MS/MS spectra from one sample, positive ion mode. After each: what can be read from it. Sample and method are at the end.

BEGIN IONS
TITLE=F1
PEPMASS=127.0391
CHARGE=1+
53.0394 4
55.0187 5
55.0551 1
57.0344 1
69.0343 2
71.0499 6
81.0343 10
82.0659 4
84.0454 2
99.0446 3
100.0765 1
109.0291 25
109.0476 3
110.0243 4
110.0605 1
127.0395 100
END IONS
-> The ion is C6H7O3+. Retention time: 4.8 min.
Peak assignments: 127.0395 C6H7O3+ (precursor) | 109.0291 C6H5O2+ loss of H2O | 99.0446 C5H7O2+ loss of CO | 81.0343 C5H5O+ loss of CH2O2 | 71.0499 C4H7O+ loss of C2O2 | 69.0343 C4H5O+ loss of C2H2O2 | 57.0344 C3H5O+ loss of C3H2O2 | 55.0187 C3H3O+ loss of C3H4O2 | 53.0394 C4H5+ loss of C2H2O3

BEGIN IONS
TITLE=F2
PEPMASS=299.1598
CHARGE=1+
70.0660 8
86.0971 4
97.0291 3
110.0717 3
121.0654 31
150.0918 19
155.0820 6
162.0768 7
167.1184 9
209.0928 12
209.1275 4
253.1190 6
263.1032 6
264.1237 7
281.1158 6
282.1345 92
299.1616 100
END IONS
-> The ion is C14H23N2O5+. Retention time: 4.9 min.
Peak assignments: 299.1616 C14H23N2O5+ (precursor) | 282.1345 C14H20NO5+ loss of NH3 | 264.1237 C14H18NO4+ loss of H2O + NH3 | 253.1190 C12H17N2O4+ loss of C2H6O | 209.0928 C10H13N2O3+ loss of C4H10O2 | 167.1184 C9H15N2O+ | 162.0768 C6H12NO4+ | 155.0820 C7H11N2O2+ | 150.0918 C9H12NO+ | 121.0654 C8H9O+ | 86.0971 C5H12N+ | 70.0660 C4H8N+

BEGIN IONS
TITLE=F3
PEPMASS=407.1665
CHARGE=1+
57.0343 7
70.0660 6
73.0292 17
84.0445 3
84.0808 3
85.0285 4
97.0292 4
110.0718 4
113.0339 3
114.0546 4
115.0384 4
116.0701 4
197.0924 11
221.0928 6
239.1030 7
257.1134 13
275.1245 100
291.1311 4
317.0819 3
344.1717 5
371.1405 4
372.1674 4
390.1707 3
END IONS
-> C16H27N2O10+; most likely C16H26N2O10 as [M+H]+. No structure assigned. Retention time: 4.8 min.
Peak assignments: 275.1245 C11H19N2O6+ | 257.1134 C11H17N2O5+ | 239.1030 C11H15N2O4+ | 221.0928 C11H13N2O3+ | 197.0924 C9H13N2O3+ | 97.0292 C5H5O2+ | 73.0292 C3H5O2+ | 70.0660 C4H8N+ | 57.0343 C3H5O+

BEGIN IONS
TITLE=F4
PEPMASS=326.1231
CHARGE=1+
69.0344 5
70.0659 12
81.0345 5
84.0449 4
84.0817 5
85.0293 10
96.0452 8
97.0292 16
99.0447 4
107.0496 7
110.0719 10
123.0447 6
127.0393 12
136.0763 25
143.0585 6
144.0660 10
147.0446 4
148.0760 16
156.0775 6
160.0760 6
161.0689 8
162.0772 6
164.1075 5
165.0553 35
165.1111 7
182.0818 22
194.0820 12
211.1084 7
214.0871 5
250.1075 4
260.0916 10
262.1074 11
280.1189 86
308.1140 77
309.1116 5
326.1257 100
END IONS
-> The ion is C15H20NO7+. Likely class: Carboxylic acids and derivatives. Retention time: 4.8 min.
Peak assignments: 326.1257 C15H20NO7+ (precursor) | 308.1140 C15H18NO6+ loss of H2O | 280.1189 C14H18NO5+ loss of CH2O2 | 214.0871 C13H12NO2+ | 194.0820 C10H12NO3+ | 182.0818 C9H12NO3+ | 165.0553 C9H9O3+ | 164.1075 C10H14NO+ | 162.0772 C6H12NO4+ | 160.0760 C10H10NO+ | 148.0760 C9H10NO+ | 147.0446 C9H7O2+ | 144.0660 C6H10NO3+ | 136.0763 C8H10NO+ | 127.0393 C6H7O3+ | 123.0447 C7H7O2+ | 107.0496 C7H7O+ | 99.0447 C5H7O2+ | 97.0292 C5H5O2+ | 96.0452 C5H6NO+ | 85.0293 C4H5O2+ | 84.0817 C5H10N+ | 84.0449 C4H6NO+ | 81.0345 C5H5O+ | 70.0659 C4H8N+ | 69.0344 C4H5O+

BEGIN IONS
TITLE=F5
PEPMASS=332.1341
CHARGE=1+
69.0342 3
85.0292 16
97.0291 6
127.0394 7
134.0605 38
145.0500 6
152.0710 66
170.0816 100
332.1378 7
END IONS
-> The ion is C14H22NO8+. Retention time: 4.8 min.
Peak assignments: 332.1378 C14H22NO8+ (precursor) | 170.0816 C8H12NO3+ | 152.0710 C8H10NO2+ | 145.0500 C6H9O4+ | 134.0605 C8H8NO+ | 127.0394 C6H7O3+ | 97.0291 C5H5O2+ | 85.0292 C4H5O2+

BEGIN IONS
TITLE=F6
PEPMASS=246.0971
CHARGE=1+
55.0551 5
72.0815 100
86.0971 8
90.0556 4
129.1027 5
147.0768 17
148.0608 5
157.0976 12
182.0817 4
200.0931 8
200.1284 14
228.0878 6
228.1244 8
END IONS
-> The ion is C10H16NO6+. Likely class: Carboxylic acids and derivatives. Retention time: 4.9 min.
Peak assignments: 228.0878 C10H14NO5+ loss of H2O | 200.0931 C9H14NO4+ loss of CH2O2 | 148.0608 C5H10NO4+ loss of C5H6O2 | 86.0971 C5H12N+ | 72.0815 C4H10N+ | 55.0551 C4H7+

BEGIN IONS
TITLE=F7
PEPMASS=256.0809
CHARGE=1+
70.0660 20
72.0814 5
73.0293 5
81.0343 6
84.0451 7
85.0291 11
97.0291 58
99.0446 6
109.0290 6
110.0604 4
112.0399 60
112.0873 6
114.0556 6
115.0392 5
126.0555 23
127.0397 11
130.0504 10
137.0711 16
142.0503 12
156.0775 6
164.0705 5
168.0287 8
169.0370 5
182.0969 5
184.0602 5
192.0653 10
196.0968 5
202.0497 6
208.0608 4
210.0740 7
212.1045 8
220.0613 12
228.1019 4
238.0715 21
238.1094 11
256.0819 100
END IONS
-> The ion is C11H14NO6+. Retention time: 4.8 min.
Peak assignments: 256.0819 C11H14NO6+ (precursor) | 238.0715 C11H12NO5+ loss of H2O | 220.0613 C11H10NO4+ loss of 2 H2O | 208.0608 C10H10NO4+ loss of CH4O2 | 164.0705 C9H10NO2+ loss of C2H4O4 | 142.0503 C6H8NO3+ | 130.0504 C5H8NO3+ | 127.0397 C6H7O3+ | 126.0555 C6H8NO2+ | 115.0392 C5H7O3+ | 114.0556 C5H8NO2+ | 112.0399 C5H6NO2+ | 110.0604 C6H8NO+ | 109.0290 C6H5O2+ | 99.0446 C5H7O2+ | 97.0291 C5H5O2+ | 85.0291 C4H5O2+ | 84.0451 C4H6NO+ | 81.0343 C5H5O+ | 73.0293 C3H5O2+ | 72.0814 C4H10N+ | 70.0660 C4H8N+

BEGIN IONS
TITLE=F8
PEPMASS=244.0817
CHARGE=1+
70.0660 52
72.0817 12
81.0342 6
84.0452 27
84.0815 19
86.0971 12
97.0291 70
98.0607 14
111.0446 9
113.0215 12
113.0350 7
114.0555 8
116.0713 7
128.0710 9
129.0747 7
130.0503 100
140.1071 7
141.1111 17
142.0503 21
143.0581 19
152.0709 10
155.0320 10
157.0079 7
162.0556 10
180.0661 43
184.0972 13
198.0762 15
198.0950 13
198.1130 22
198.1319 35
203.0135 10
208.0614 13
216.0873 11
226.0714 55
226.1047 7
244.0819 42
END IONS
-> The ion is C10H14NO6+. Likely class: Carboxylic acids and derivatives. Retention time: 4.8 min.
Peak assignments: 244.0819 C10H14NO6+ (precursor) | 226.0714 C10H12NO5+ loss of H2O | 216.0873 C9H14NO5+ loss of CO | 208.0614 C10H10NO4+ loss of 2 H2O | 198.0762 C9H12NO4+ loss of CH2O2 | 180.0661 C9H10NO3+ loss of CH2O2 + H2O | 162.0556 C9H8NO2+ loss of CH6O4 | 152.0709 C8H10NO2+ loss of C2H4O4 | 142.0503 C6H8NO3+ | 130.0503 C5H8NO3+ | 128.0710 C6H10NO2+ | 116.0713 C5H10NO2+ | 114.0555 C5H8NO2+ | 111.0446 C6H7O2+ | 98.0607 C5H8NO+ | 97.0291 C5H5O2+ | 84.0815 C5H10N+ | 84.0452 C4H6NO+ | 81.0342 C5H5O+ | 72.0817 C4H10N+ | 70.0660 C4H8N+

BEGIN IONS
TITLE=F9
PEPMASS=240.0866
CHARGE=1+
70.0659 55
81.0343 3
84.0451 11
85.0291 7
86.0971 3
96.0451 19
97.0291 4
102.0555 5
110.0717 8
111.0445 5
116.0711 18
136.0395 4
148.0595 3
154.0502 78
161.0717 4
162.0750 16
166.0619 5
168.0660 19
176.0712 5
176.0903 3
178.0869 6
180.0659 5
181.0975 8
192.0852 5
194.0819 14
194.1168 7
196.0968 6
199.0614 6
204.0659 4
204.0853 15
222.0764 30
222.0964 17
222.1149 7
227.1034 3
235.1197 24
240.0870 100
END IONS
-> Best ion formula, uncertain: C11H14NO5+. Retention time: 5.0 min.
Peak assignments: 240.0870 C11H14NO5+ (precursor) | 222.0764 C11H12NO4+ loss of H2O | 204.0659 C11H10NO3+ loss of 2 H2O | 199.0614 C9H11O5+ loss of C2H3N | 196.0968 C10H14NO3+ loss of CO2 | 194.0819 C10H12NO3+ loss of CH2O2 | 180.0659 C9H10NO3+ loss of C2H4O2 | 178.0869 C10H12NO2+ loss of CH2O3 | 176.0712 C10H10NO2+ loss of CH2O2 + H2O | 168.0660 C8H10NO3+ loss of C3H4O2 | 154.0502 C7H8NO3+ loss of C4H6O2 | 136.0395 C7H6NO2+ | 116.0711 C5H10NO2+ | 111.0445 C6H7O2+ | 102.0555 C4H8NO2+ | 97.0291 C5H5O2+ | 96.0451 C5H6NO+ | 85.0291 C4H5O2+ | 84.0451 C4H6NO+ | 81.0343 C5H5O+ | 70.0659 C4H8N+

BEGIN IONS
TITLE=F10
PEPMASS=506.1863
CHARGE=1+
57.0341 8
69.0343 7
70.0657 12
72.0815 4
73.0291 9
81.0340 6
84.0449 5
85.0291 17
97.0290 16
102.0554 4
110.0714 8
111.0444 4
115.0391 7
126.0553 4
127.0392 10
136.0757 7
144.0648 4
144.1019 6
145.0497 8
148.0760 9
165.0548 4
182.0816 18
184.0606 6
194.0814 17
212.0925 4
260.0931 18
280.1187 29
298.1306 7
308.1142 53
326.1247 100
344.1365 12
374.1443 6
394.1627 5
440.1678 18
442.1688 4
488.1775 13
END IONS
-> The ion is C21H32NO13+. Retention time: 4.8 min.
Peak assignments: 488.1775 C21H30NO12+ loss of H2O | 344.1365 C15H22NO8+ | 326.1247 C15H20NO7+ | 308.1142 C15H18NO6+ | 298.1306 C14H20NO6+ | 280.1187 C14H18NO5+ | 260.0931 C14H14NO4+ | 212.0925 C10H14NO4+ | 194.0814 C10H12NO3+ | 184.0606 C8H10NO4+ | 182.0816 C9H12NO3+ | 148.0760 C9H10NO+ | 145.0497 C6H9O4+ | 144.1019 C7H14NO2+ | 136.0757 C8H10NO+ | 127.0392 C6H7O3+ | 126.0553 C6H8NO2+ | 115.0391 C5H7O3+ | 111.0444 C6H7O2+ | 102.0554 C4H8NO2+ | 97.0290 C5H5O2+ | 85.0291 C4H5O2+ | 84.0449 C4H6NO+ | 81.0340 C5H5O+ | 73.0291 C3H5O2+ | 72.0815 C4H10N+ | 70.0657 C4H8N+ | 69.0343 C4H5O+ | 57.0341 C3H5O+

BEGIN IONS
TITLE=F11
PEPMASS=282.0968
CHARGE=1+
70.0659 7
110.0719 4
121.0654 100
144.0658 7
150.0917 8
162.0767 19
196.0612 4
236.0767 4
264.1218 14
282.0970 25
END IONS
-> The ion is C13H16NO6+. Retention time: 5.0 min.
Peak assignments: 282.0970 C13H16NO6+ (precursor) | 162.0767 C6H12NO4+ | 150.0917 C9H12NO+ | 144.0658 C6H10NO3+ | 121.0654 C8H9O+ | 70.0659 C4H8N+

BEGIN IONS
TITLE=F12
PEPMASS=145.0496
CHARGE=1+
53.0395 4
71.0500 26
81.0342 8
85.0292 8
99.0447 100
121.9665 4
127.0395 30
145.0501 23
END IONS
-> The ion is C6H9O4+. Retention time: 5.0 min.
Peak assignments: 145.0501 C6H9O4+ (precursor) | 127.0395 C6H7O3+ loss of H2O | 99.0447 C5H7O2+ loss of CH2O2 | 85.0292 C4H5O2+ loss of C2H4O2 | 81.0342 C5H5O+ loss of CH2O2 + H2O | 71.0500 C4H7O+ loss of C2H2O3 | 53.0395 C4H5+ loss of C2H4O4

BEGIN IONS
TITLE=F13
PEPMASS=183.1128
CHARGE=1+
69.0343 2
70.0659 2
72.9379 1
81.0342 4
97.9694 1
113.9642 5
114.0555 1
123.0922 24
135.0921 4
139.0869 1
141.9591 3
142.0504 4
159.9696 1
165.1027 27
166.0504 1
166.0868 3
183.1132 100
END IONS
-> The ion is C9H15N2O2+. Retention time: 4.8 min.
Peak assignments: 183.1132 C9H15N2O2+ (precursor) | 166.0868 C9H12NO2+ loss of NH3 | 165.1027 C9H13N2O+ loss of H2O | 139.0869 C7H11N2O+ loss of C2H4O | 135.0921 C8H11N2+ loss of CH4O2 | 123.0922 C7H11N2+ loss of C2H4O2 | 81.0342 C5H5O+ | 70.0659 C4H8N+ | 69.0343 C4H5O+

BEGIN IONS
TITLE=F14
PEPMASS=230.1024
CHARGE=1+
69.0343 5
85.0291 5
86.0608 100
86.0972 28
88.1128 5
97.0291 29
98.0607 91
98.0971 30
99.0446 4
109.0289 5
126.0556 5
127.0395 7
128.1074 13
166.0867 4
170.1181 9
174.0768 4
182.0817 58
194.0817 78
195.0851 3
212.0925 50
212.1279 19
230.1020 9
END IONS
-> The ion is C10H16NO5+. Retention time: 4.9 min.
Peak assignments: 230.1020 C10H16NO5+ (precursor) | 212.0925 C10H14NO4+ loss of H2O | 194.0817 C10H12NO3+ loss of 2 H2O | 182.0817 C9H12NO3+ loss of CH4O2 | 174.0768 C7H12NO4+ loss of C3H4O | 166.0867 C9H12NO2+ loss of CH2O2 + H2O | 128.1074 C7H14NO+ | 127.0395 C6H7O3+ | 126.0556 C6H8NO2+ | 109.0289 C6H5O2+ | 98.0971 C6H12N+ | 98.0607 C5H8NO+ | 97.0291 C5H5O2+ | 86.0972 C5H12N+ | 86.0608 C4H8NO+ | 85.0291 C4H5O2+ | 69.0343 C4H5O+

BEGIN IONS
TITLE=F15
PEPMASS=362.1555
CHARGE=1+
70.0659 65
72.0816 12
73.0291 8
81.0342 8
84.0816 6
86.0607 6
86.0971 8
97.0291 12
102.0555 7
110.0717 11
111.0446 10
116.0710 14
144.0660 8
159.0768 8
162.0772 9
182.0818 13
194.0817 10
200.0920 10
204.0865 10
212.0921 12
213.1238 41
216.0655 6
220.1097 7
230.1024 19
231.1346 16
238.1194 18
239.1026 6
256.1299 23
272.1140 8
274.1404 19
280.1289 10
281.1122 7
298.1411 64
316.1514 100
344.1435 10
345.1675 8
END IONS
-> Best ion formula, uncertain: C14H24N3O8+. Retention time: 4.9 min.
Peak assignments: 316.1514 C13H22N3O6+ loss of CH2O2 | 298.1411 C13H20N3O5+ loss of CH2O2 + H2O | 274.1404 C11H20N3O5+ loss of C3H4O3 | 272.1140 C12H18NO6+ loss of C2H6N2O2 | 256.1299 C11H18N3O4+ | 238.1194 C11H16N3O3+ | 231.1346 C10H19N2O4+ | 230.1024 C10H16NO5+ | 220.1097 C11H14N3O2+ | 216.0655 C12H10NO3+ | 213.1238 C10H17N2O3+ | 212.0921 C10H14NO4+ | 200.0920 C9H14NO4+ | 194.0817 C10H12NO3+ | 182.0818 C9H12NO3+ | 162.0772 C6H12NO4+ | 159.0768 C6H11N2O3+ | 144.0660 C6H10NO3+ | 116.0710 C5H10NO2+ | 111.0446 C6H7O2+ | 110.0717 C5H8N3+ | 102.0555 C4H8NO2+ | 97.0291 C5H5O2+ | 86.0971 C5H12N+ | 86.0607 C4H8NO+ | 84.0816 C5H10N+ | 81.0342 C5H5O+ | 73.0291 C3H5O2+ | 72.0816 C4H10N+ | 70.0659 C4H8N+

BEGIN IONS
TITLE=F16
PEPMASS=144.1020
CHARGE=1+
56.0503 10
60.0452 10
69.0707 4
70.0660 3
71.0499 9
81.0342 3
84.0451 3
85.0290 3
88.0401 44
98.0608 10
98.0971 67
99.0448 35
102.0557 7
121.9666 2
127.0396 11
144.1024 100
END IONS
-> The ion is C7H14NO2+. Likely class: Carboxylic acids and derivatives. Retention time: 5.0 min.
Peak assignments: 144.1024 C7H14NO2+ (precursor) | 102.0557 C4H8NO2+ loss of C3H6 | 99.0448 C5H7O2+ loss of C2H7N | 98.0971 C6H12N+ loss of CH2O2 | 98.0608 C5H8NO+ loss of C2H6O | 88.0401 C3H6NO2+ loss of C4H8 | 85.0290 C4H5O2+ loss of C3H9N | 84.0451 C4H6NO+ loss of C3H8O | 81.0342 C5H5O+ loss of C2H9NO | 71.0499 C4H7O+ loss of C3H7NO | 70.0660 C4H8N+ loss of C3H6O2 | 69.0707 C5H9+ loss of C2H5NO2 | 60.0452 C2H6NO+ loss of C5H8O | 56.0503 C3H6N+ loss of C4H8O2

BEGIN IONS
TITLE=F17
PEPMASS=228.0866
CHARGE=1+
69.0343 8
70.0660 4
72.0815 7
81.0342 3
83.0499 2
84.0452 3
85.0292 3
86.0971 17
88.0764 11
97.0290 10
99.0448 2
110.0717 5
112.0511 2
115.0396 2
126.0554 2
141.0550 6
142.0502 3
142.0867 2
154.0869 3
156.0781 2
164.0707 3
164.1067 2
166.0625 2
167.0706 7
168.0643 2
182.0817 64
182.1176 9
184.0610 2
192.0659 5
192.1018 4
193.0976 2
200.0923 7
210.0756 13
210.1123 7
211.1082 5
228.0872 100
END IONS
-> The ion is C10H14NO5+. Likely class: Carboxylic acids and derivatives. Retention time: 4.9 min.
Peak assignments: 228.0872 C10H14NO5+ (precursor) | 200.0923 C9H14NO4+ loss of CO | 192.0659 C10H10NO3+ loss of 2 H2O | 182.0817 C9H12NO3+ loss of CH2O2 | 167.0706 C9H11O3+ loss of CH3NO2 | 164.0707 C9H10NO2+ loss of CH2O2 + H2O | 154.0869 C8H12NO2+ loss of C2H2O3 | 142.0502 C6H8NO3+ loss of C4H6O2 | 141.0550 C7H9O3+ loss of C3H5NO2 | 97.0290 C5H5O2+ | 88.0764 C4H10NO+ | 85.0292 C4H5O2+ | 84.0452 C4H6NO+ | 81.0342 C5H5O+ | 72.0815 C4H10N+ | 70.0660 C4H8N+ | 69.0343 C4H5O+

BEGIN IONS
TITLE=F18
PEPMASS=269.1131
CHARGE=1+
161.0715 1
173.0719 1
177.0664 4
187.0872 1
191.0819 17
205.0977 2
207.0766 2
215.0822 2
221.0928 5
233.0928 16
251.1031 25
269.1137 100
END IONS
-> The ion is C12H17N2O5+. Retention time: 5.0 min.
Peak assignments: 269.1137 C12H17N2O5+ (precursor) | 251.1031 C12H15N2O4+ loss of H2O | 233.0928 C12H13N2O3+ loss of 2 H2O | 221.0928 C11H13N2O3+ loss of CH4O2 | 215.0822 C12H11N2O2+ loss of 3 H2O | 207.0766 C10H11N2O3+ loss of C2H6O2 | 205.0977 C11H13N2O2+ loss of CH2O2 + H2O | 191.0819 C10H11N2O2+ loss of C2H6O3 | 177.0664 C9H9N2O2+ loss of C3H8O3 | 161.0715 C9H9N2O+

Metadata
Source given for the study: cereal vinegar sediment (food)
Instrument: Q Exactive HF-X
Extract: 80% methanol
Method: positive mode, HSS T3, Q Exactive HF-X
Material: cereal vinegar sediment
Dataset: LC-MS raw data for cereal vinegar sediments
Tags: cereal vinegar sediment, LC-MS
Repository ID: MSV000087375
